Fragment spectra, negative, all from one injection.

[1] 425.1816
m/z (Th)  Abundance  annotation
59.014  2419  C2H3O2-
79.957  1320
96.960  6509
102.056  890
122.038  820
128.035  670
135.045  1200  C8H7O2-
146.046  2061
147.050  660
148.053  870
149.061  5278  C9H9O2-
150.069  1820  C9H10O2-•
151.077  1000  C9H11O2-
204.115  1070  C13H16O2-•
218.131  9150  C14H18O2-•
219.139  10000  C14H19O2-
220.142  980
221.118  800  C13H17O3-
233.118  730  C14H17O3-
263.129  5029  C15H19O4-
295.100  670
425.182  6689  precursor
Ion C21H29O9-, likely [M-H]- of C21H30O9; structure open. Energy setting: 27.5.
Structure candidates for C21H30O9 [M-H]-, most likely first: gamma-CEHC Glc, Cc1c(OC2OC(CO)C(O)C(O)C2O)cc2c(c1C)OC(C)(CCC(=O)O)CC2 0.17; CC(=CCCC(C)c1cc(OC2OC(CO)C(O)C(O)C2O)c(O)cc1C)C(=O)O 0.10; CC(=CCCC(C)c1cc(O)c(C)cc1OC1OC(CO)C(O)C(O)C1O)C(=O)O (in silico) 0.05; not listed 0.68

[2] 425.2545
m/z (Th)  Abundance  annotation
59.014  10000  C2H3O2-
71.014  420  C3H3O2-
195.138  410
211.134  650  C12H19O3-
Tentative composition C23H37O7-. Energy setting: 27.5.

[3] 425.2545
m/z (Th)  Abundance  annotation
59.014  10000  C2H3O2-
Tentative composition C23H37O7-. Energy setting: 27.5.

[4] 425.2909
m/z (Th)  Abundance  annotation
319.301  1110
337.311  10000  C22H41O2-
338.315  1400
363.291  470  C23H39O3-
381.301  6572  C23H41O4-
382.305  1150
Ion C24H41O6-, likely [M-H]- of C24H42O6; structure open. Energy setting: 27.5.
Structure candidates for C24H42O6 [M-H]-, most likely first: CCCCCCCCCCCCCCCCCCC(C(=O)O)=C(CC(=O)O)C(=O)O (in silico) 0.15; CCC(CC)CC(C(=O)O)=C(C(=O)O)C(CC(CC)CC)(CC(CC)CC)C(=O)O 0.03; not listed 0.82

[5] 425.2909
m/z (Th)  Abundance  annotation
59.014  730  C2H3O2-
61.988  130
83.050  130  C5H7O-
183.139  900  C11H19O2-
195.139  2280  C12H19O2-
196.142  170
211.134  3201  C12H19O3-
212.138  270
213.150  960  C12H21O3-
315.269  290
359.260  310  C23H35O3-
377.268  290
407.279  170
425.291  10000  precursor
Ion formula C24H41O6-; adduct and structure open. Class: Fatty Acyls. Energy setting: 27.5.

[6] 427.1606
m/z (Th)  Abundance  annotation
59.014  10000  C2H3O2-
148.053  720
163.077  690  C10H11O2-
Ion formula C20H27O10-; adduct and structure open. Energy setting: 27.5.

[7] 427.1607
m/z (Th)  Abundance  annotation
59.014  10000  C2H3O2-
61.988  1370
148.053  920
163.077  1310  C10H11O2-
179.071  430  C10H11O3-
Ion formula C20H27O10-; adduct and structure open. Energy setting: 27.5.

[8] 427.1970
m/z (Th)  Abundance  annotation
71.014  510  C3H3O2-
122.037  620
134.037  400
149.061  2371  C9H9O2-
161.061  530  C10H9O2-
176.084  10000  C11H12O2-•
177.088  750
191.108  6709  C12H15O2-
192.111  500
265.144  6270
266.148  870
Ion formula C21H31O9-; adduct and structure open. Energy setting: 27.5.

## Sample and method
Source given for the study: Helianthus annuus
MS platform: Q Exactive
Data set: Reference metabolome of Helianthus annuus, several tissues, redundant spectra removed
